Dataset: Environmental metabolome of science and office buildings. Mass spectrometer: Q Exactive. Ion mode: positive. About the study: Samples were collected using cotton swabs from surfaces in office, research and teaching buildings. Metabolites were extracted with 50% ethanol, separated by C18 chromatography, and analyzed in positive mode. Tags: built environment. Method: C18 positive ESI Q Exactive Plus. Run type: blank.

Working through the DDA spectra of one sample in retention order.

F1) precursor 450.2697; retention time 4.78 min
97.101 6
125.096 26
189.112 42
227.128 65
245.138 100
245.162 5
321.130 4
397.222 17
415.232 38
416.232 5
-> Best ion formula, uncertain: C21H40NO9+.

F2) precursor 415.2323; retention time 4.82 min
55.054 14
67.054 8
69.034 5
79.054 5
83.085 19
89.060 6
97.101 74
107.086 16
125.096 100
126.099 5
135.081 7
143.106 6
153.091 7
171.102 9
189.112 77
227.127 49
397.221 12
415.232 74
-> Main product ions: 227.127 C12H19O4+, 189.112 C9H17O4+, 125.096 C8H13O+, 97.101 C7H13+. The ion is C21H35O8+.

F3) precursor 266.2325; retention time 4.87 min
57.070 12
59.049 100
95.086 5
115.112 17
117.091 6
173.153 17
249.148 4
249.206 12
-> Ion C13H32NO4+, likely [M+NH4]+ of C13H28O4; structure open. Class: Organooxygen compounds.
Possible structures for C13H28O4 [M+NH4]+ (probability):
  0.22 3-[3-(3-butoxypropoxy)propoxy]propan-1-ol, CCCCOCCCOCCCOCCCO
  0.03 Tri(propylene glycol) butyl ether, CCCCOCC(C)OCC(C)OCC(C)O
  0.03 CCCCOCCCOCCCOCCOC (in silico)
  0.72 not listed

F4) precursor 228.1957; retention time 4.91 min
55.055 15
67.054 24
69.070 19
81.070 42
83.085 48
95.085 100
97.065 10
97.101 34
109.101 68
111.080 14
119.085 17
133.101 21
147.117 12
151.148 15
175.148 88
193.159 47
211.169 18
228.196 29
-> The ion is C13H26NO2+. Class: Fatty Acyls.

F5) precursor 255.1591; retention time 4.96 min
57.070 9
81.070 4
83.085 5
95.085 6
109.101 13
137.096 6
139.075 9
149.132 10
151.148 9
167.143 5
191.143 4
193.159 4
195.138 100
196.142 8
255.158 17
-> The ion is C14H23O4+.

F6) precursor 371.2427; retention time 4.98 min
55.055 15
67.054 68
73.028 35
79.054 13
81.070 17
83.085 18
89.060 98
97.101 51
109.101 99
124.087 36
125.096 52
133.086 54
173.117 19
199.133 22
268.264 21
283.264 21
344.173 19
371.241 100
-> Best ion formula, uncertain: C20H35O6+.

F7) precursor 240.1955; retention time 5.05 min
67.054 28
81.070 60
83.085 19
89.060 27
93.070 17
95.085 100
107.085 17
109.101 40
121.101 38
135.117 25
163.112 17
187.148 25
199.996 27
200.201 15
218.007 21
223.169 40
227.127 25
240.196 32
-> Assigned ions: 223.169 C14H23O2+, 121.101 C9H13+, 109.101 C8H13+, 95.085 C7H11+, 81.070 C6H9+, 67.054 C5H7+. The ion is C14H26NO2+.

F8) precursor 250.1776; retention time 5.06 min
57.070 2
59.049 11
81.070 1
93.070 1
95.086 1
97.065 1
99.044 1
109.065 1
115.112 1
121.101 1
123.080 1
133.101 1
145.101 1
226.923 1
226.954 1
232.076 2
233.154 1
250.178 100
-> The ion is C13H25NNaO2+. This ion alone may not settle the call.

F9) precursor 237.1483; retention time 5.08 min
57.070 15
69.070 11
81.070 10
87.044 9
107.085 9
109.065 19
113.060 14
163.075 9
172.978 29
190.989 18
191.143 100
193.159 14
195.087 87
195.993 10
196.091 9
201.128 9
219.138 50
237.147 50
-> Fragments: 219.138 C14H19O2+, 191.143 C13H19O+. The ion is C14H21O3+.

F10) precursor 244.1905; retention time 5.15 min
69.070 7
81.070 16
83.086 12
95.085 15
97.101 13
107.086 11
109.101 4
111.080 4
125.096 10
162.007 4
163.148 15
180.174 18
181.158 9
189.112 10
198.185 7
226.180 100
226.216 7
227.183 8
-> Ion C13H26NO3+, likely [M+H]+ of C13H25NO3; structure open. Class: Fatty Acyls.
Possible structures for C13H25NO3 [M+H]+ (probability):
  0.21 13-amino-13-oxotridecanoic acid, NC(=O)CCCCCCCCCCCC(=O)O (in silico)
  0.79 not listed

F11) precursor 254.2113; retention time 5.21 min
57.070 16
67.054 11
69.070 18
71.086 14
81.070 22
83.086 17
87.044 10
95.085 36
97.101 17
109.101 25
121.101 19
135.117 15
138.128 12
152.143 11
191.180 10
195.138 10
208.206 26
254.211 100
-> Assigned ions: 208.206 C14H26N+, 109.101 C8H13+, 95.085 C7H11+, 81.070 C6H9+. The ion is C15H28NO2+.

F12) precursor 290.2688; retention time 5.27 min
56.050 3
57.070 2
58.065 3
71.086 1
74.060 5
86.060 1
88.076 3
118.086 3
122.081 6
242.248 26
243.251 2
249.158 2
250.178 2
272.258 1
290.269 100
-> The ion is C16H36NO3+. Class: Organonitrogen compounds.

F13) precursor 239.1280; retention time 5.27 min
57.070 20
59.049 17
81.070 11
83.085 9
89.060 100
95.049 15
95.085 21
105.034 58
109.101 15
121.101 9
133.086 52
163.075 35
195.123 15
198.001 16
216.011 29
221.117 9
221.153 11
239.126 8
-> Ion C13H19O4+, likely [M+H]+ of C13H18O4; structure open. Class: Benzene and substituted derivatives.

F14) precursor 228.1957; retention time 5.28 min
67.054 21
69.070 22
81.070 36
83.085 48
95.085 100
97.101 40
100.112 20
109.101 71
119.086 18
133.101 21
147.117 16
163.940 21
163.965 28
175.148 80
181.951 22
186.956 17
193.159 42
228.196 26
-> The ion is C13H26NO2+. Class: Fatty Acyls.

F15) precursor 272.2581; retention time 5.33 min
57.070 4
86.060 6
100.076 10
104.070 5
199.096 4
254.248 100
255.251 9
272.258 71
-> Ion C16H34NO2+, likely [M+H]+ of C16H33NO2; structure open.
Possible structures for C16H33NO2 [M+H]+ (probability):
  0.11 CCCCCCCCCCCCN1CCOC(O)C1 (in silico)
  0.89 not listed

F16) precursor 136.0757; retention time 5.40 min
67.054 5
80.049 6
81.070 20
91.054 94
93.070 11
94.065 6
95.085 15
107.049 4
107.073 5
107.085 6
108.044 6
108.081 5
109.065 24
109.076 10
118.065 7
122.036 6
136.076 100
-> Main product ions: 118.065 C8H8N+, 109.065 C7H9O+, 93.070 C7H9+, 91.054 C7H7+, 81.070 C6H9+, 80.049 C5H6N+. The ion is C8H10NO+.

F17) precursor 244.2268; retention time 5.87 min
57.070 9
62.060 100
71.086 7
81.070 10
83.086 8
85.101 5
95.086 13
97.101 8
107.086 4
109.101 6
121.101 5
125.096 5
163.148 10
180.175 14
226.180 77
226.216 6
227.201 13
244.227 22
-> [M+H]+ of NAE 12:0, C14H29NO2 (rule-based lipid annotation).

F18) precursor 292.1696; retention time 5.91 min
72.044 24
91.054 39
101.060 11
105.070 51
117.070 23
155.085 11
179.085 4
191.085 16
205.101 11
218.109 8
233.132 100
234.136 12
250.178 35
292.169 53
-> Fragment formulas: 233.132 C18H17+, 191.085 C15H11+, 117.070 C9H9+, 105.070 C8H9+, 91.054 C7H7+, 72.044 C3H6NO+. Ion C20H22NO+, likely [M+H]+ of C20H21NO; structure open. Class: Dibenzocycloheptenes.
Possible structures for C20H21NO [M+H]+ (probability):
  0.30 CN(C=O)CCC=C1c2ccccc2CCc2ccccc21
  0.07 CC(=O)NCCC=C1c2ccccc2CCc2ccccc21 (in silico)
  0.63 not listed

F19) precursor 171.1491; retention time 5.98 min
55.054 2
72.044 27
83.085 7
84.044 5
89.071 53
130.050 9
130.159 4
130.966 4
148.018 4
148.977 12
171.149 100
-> Ion C9H19N2O+, likely [M+H]+ of C9H18N2O; structure open.
Possible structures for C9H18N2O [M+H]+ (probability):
  0.14 3-Cyclohexyl-1,1-dimethylurea, CN(C)C(=O)NC1CCCCC1
  0.86 not listed

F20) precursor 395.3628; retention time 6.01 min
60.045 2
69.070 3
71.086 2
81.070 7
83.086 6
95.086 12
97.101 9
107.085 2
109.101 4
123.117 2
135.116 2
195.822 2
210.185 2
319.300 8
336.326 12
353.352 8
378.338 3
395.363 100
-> Assigned ions: 353.352 C22H45N2O+, 336.326 C22H42NO+, 97.101 C7H13+, 95.086 C7H11+. The ion is C24H47N2O2+.

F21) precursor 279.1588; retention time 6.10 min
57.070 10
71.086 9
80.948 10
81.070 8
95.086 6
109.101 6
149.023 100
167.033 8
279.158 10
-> Ion C16H23O4+, likely [M+H]+ of C16H22O4; structure open. Class: Benzene and substituted derivatives.
Possible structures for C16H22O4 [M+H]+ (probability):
  0.13 Dibutyl phthalate, CCCCOC(=O)c1ccccc1C(=O)OCCCC
  0.05 Diisobutyl phthalate, CC(C)COC(=O)c1ccccc1C(=O)OCC(C)C
  0.04 O=C1CCC2(CC1)OOC1(O2)C2CC3CC(C2)CC1C3
  0.03 MEHP, CCCCC(CC)COC(=O)c1ccccc1C(=O)O
  0.75 not listed

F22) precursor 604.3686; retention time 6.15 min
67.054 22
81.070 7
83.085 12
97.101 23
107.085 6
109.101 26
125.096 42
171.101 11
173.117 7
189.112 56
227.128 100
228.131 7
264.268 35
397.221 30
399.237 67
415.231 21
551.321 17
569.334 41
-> The ion is C30H54NO11+.

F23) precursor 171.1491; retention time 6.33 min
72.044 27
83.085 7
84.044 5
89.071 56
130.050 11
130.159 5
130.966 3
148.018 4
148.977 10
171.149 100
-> Assigned ions: 89.071 C3H9N2O+, 84.044 C4H6NO+, 83.085 C6H11+, 72.044 C3H6NO+. Ion C9H19N2O+, likely [M+H]+ of C9H18N2O; structure open.
Possible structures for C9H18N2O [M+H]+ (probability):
  0.14 3-Cyclohexyl-1,1-dimethylurea, CN(C)C(=O)NC1CCCCC1
  0.86 not listed

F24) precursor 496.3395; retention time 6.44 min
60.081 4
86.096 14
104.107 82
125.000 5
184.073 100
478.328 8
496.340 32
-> Main product ions: 478.328 C24H49NO6P+, 184.073 C5H15NO4P+, 104.107 C5H14NO+, 86.096 C5H12N+. [M+H]+ of LPC 16:0, C24H50NO7P (rule-based lipid annotation). Branching and the place of the chain on the backbone are not determined.

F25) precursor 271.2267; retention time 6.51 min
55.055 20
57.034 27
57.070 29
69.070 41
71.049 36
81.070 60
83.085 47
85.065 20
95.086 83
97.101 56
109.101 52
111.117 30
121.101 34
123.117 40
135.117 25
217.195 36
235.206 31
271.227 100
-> Peaks explained: 97.101 C7H13+, 95.086 C7H11+, 81.070 C6H9+. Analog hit: FA 18:2;O | [M+H]+ | delta -26.0157 | -C2H2. 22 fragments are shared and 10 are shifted. Formula C16H30O3, [M+H]+. Most simply C2H2 fewer, position undetermined. Treat the relationship as a lead only.

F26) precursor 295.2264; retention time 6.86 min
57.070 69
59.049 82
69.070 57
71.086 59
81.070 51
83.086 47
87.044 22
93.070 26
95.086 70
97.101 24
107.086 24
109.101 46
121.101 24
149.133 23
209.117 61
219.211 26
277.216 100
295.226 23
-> The ion is C18H31O3+.

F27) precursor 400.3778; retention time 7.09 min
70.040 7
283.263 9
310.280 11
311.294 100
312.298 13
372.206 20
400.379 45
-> Fragment formulas: 311.294 C20H39O2+, 283.263 C18H35O2+. The ion is C24H50NO3+.
Possible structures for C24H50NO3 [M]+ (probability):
  0.42 2-hydroxyethyl-dimethyl-(2-octadecanoyloxyethyl)azanium, CCCCCCCCCCCCCCCCCC(=O)OCC[N+](C)(C)CCO
  0.58 not listed

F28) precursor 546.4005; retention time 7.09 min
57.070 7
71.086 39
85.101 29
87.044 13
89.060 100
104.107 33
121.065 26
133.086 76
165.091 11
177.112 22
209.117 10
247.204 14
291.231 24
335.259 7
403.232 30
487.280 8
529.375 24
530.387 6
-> Assigned ions: 403.232 C20H35O8+, 121.065 C8H9O+, 85.101 C6H13+, 71.086 C5H11+. The ion is C29H56NO8+. Class: Phenol ethers.

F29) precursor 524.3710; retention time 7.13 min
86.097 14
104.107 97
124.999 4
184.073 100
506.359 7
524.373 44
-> Peaks explained: 184.073 C5H15NO4P+, 104.107 C5H14NO+, 86.097 C5H12N+. lysophosphatidylcholine; LPC 18:0; C26H54NO7P; [M+H]+.
